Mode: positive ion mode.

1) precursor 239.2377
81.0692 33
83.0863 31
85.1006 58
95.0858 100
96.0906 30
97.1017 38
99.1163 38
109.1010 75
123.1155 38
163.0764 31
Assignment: Ion formula C16H31O+; adduct and structure open. Likely class: Fatty Acyls. Elutes at 463 s.
Peaks: 109.1010 = C8H13+ | 99.1163 = C7H15+ | 97.1017 = C7H13+ | 95.0858 = C7H11+ | 85.1006 = C6H13+ | 83.0863 = C6H11+ | 81.0692 = C6H9+

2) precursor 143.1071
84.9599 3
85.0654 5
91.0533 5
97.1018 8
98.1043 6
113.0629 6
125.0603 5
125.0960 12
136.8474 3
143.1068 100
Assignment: C8H15O2+; most likely C8H14O2 as [M+H]+. No structure assigned. Elutes at 269 s.
Chance of each structure for C8H14O2 [M+H]+: 3-Hexenyl acetate, CCC=CCCOC(C)=O 27% | CCCC1CCCC(=O)O1 14% | 2,4-dimethyl-5-oxohexanal, CC(=O)C(C)CC(C)C=O 7% | gamma-Octanolactone, CCCCC1CCC(=O)O1 4% | not listed 48%
Peaks: 143.1068 = precursor | 125.0960 = C8H13O+ (loss of H2O) | 97.1018 = C7H13+ (loss of CH2O2) | 91.0533 = C7H7+ (loss of CH8O2) | 85.0654 = C5H9O+ (loss of C3H6O)

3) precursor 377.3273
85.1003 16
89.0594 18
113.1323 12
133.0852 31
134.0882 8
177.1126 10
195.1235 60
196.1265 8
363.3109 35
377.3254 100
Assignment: C21H45O5+; most likely C21H44O5 as [M+H]+. No structure assigned. Likely class: Organooxygen compounds. Elutes at 405 s.
Chance of each structure for C21H44O5 [M+H]+: 2-[2-[2-(2-tridecoxyethoxy)ethoxy]ethoxy]ethanol, CCCCCCCCCCCCCOCCOCCOCCOCCO 43% | 2-[2-[2-[2-(11-methyldodecoxy)ethoxy]ethoxy]ethoxy]ethanol, CC(C)CCCCCCCCCCOCCOCCOCCOCCO 5% | not listed 52%
Peaks: 377.3254 = precursor | 363.3109 = C20H43O5+ (loss of CH2) | 195.1235 = C8H19O5+ | 113.1323 = C8H17+ | 85.1003 = C6H13+

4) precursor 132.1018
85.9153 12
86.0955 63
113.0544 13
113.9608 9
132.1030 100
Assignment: C6H14NO2+; most likely C6H13NO2 as [M+H]+. No structure assigned. Likely class: Carboxylic acids and derivatives. Elutes at 83 s.
Chance of each structure for C6H13NO2 [M+H]+: Isoleucine, CCC(C)C(N)C(=O)O 26% | Leucine, CC(C)CC(N)C(=O)O 4% | not listed 70%
Peaks: 132.1030 = precursor | 86.0955 = C5H12N+ (loss of CH2O2)

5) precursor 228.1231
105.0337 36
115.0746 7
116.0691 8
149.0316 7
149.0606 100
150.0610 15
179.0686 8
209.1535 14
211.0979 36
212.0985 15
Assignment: Ion formula C11H18NO4+; adduct and structure open. Elutes at 111 s.
Chance of each structure for C11H14O4 [M+NH4]+: 2-(2-Hydroxyethoxy)ethyl benzoate, O=C(OCCOCCO)c1ccccc1 18% | not listed 82%
Peaks: 149.0606 = C9H9O2+ (loss of C2H9NO2) | 115.0746 = C6H11O2+ | 105.0337 = C7H5O+

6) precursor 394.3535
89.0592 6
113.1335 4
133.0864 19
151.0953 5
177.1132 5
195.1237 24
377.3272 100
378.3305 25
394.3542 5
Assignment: C21H48NO5+; most likely C21H44O5 as [M+NH4]+. No structure assigned. Likely class: Organooxygen compounds. Elutes at 401 s.
Chance of each structure for C21H44O5 [M+NH4]+: 2-[2-[2-(2-tridecoxyethoxy)ethoxy]ethoxy]ethanol, CCCCCCCCCCCCCOCCOCCOCCOCCO 24% | 2-[2-[2-[2-(11-methyldodecoxy)ethoxy]ethoxy]ethoxy]ethanol, CC(C)CCCCCCCCCCOCCOCCOCCOCCO 10% | CCCCCCCCCC(C)CCOCCOCCOCCOCCO (in silico) 3% | not listed 63%
Peaks: 394.3542 = precursor | 377.3272 = C21H45O5+ (loss of NH3) | 195.1237 = C8H19O5+

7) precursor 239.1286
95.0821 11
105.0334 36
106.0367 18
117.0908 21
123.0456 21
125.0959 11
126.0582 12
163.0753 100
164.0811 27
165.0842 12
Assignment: C13H19O4+; most likely C13H18O4 as [M+H]+. No structure assigned. Likely class: Benzene and substituted derivatives. Elutes at 350 s.
Chance of each structure for C13H18O4 [M+H]+: 1-(2-hydroxypropoxy)propan-2-yl benzoate, CC(O)COCC(C)OC(=O)c1ccccc1 38% | 1-(1-hydroxypropan-2-yloxy)propan-2-yl benzoate, CC(CO)OCC(C)OC(=O)c1ccccc1 10% | not listed 52%
Peaks: 163.0753 = C10H11O2+ (loss of C3H8O2) | 125.0959 = C8H13O+ | 117.0908 = C6H13O2+ | 105.0334 = C7H5O+

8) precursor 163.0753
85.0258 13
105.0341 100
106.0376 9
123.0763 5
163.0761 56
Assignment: Ion formula C10H11O2+; adduct and structure open. Elutes at 318 s.
Chance of each structure: Benzoylacetone, CC(=O)CC(=O)c1ccccc1 as [M+H]+ 18% | Allyl benzoate, C=CCOC(=O)c1ccccc1 as [M+H]+ 5% | 3-hydroxypropyl benzoate, O=C(OCCCO)c1ccccc1 as [M+H-H2O]+ 4% | not listed 73%
Peaks: 163.0761 = precursor | 105.0341 = C7H5O+ (loss of C3H6O)

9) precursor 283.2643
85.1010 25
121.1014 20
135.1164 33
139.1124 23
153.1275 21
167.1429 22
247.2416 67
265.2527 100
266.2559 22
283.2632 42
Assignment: Ion formula C18H35O2+; adduct and structure open. Elutes at 469 s.
Peaks: 283.2632 = precursor | 265.2527 = C18H33O+ (loss of H2O) | 247.2416 = C18H31+ (loss of 2 H2O) | 167.1429 = C11H19O+ | 153.1275 = C10H17O+ | 139.1124 = C9H15O+ | 135.1164 = C10H15+ | 121.1014 = C9H13+ | 85.1010 = C6H13+

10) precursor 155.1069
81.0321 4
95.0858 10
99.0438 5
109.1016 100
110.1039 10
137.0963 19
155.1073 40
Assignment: C9H15O2+; most likely C9H14O2 as [M+H]+. No structure assigned. Elutes at 259 s.
Chance of each structure for C9H14O2 [M+H]+: 2-nonen-4-olide, CCCCCC1C=CC(=O)O1 43% | 2-butan-2-yl-2,3-dihydropyran-6-one, CCC(C)C1CC=CC(=O)O1 5% | 2-butyl-3-methyl-2H-furan-5-one, CCCCC1OC(=O)C=C1C 3% | not listed 49%
Peaks: 155.1073 = precursor | 137.0963 = C9H13O+ (loss of H2O) | 109.1016 = C8H13+ (loss of CH2O2) | 99.0438 = C5H7O2+ (loss of C4H8) | 95.0858 = C7H11+ (loss of C2H4O2)

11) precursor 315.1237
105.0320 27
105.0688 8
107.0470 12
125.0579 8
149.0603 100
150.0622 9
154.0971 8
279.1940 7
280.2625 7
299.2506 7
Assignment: C18H19O5+; most likely C18H18O5 as [M+H]+. No structure assigned. Elutes at 304 s.
Chance of each structure for C18H18O5 [M+H]+: Diethylene glycol dibenzoate, O=C(OCCOCCOC(=O)c1ccccc1)c1ccccc1 21% | not listed 79%
Peaks: 149.0603 = C9H9O2+ | 105.0688 = C8H9+

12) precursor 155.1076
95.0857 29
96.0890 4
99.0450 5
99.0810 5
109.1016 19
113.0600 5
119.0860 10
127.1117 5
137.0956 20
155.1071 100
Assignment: C9H15O2+; most likely C9H14O2 as [M+H]+. No structure assigned. Elutes at 228 s.
Chance of each structure for C9H14O2 [M+H]+: 5-pent-1-enyloxolan-2-one, CCCC=CC1CCC(=O)O1 14% | 5-(3-methylbut-1-enyl)oxolan-2-one, CC(C)C=CC1CCC(=O)O1 4% | not listed 82%
Peaks: 155.1071 = precursor | 137.0956 = C9H13O+ (loss of H2O) | 127.1117 = C8H15O+ (loss of CO) | 119.0860 = C9H11+ (loss of 2 H2O) | 113.0600 = C6H9O2+ (loss of C3H6) | 109.1016 = C8H13+ (loss of CH2O2) | 99.0810 = C6H11O+ (loss of C3H4O) | 99.0450 = C5H7O2+ (loss of C4H8) | 95.0857 = C7H11+ (loss of C2H4O2)

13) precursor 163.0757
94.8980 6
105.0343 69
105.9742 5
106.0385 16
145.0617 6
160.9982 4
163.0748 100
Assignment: Ion formula C10H11O2+; adduct and structure open. Elutes at 282 s.
Chance of each structure for C10H10O2 [M+H]+: Allyl benzoate, C=CCOC(=O)c1ccccc1 29% | Benzoylacetone, CC(=O)CC(=O)c1ccccc1 17% | not listed 54%
Peaks: 163.0748 = precursor | 105.0343 = C7H5O+ (loss of C3H6O)

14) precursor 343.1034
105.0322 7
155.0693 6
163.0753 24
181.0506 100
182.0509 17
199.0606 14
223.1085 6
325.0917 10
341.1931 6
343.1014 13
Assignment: Ion formula C15H19O9+; adduct and structure open. Elutes at 173 s.
Peaks: 343.1014 = precursor | 325.0917 = C15H17O8+ (loss of H2O) | 199.0606 = C9H11O5+ | 181.0506 = C9H9O4+ | 163.0753 = C10H11O2+ | 155.0693 = C8H11O3+

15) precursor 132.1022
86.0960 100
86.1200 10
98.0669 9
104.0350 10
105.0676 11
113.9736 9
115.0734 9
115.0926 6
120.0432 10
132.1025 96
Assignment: C6H14NO2+; most likely C6H13NO2 as [M+H]+. No structure assigned. Likely class: Carboxylic acids and derivatives. Elutes at 118 s.
Chance of each structure for C6H13NO2 [M+H]+: Isoleucine, CCC(C)C(N)C(=O)O 13% | Leucine, CC(C)CC(N)C(=O)O 5% | (2-amino-3-methylbutan-2-yl) formate, CC(C)C(C)(N)OC=O 5% | not listed 77%
Peaks: 132.1025 = precursor | 86.0960 = C5H12N+ (loss of CH2O2)

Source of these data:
Organism or sample type: Homo sapiens
Mass spectrometer: maXis
Preparation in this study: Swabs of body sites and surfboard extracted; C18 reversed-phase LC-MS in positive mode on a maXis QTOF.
Material: skin swab: Foot
Method: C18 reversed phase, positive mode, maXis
Project: Surferbiome Ireland
Repository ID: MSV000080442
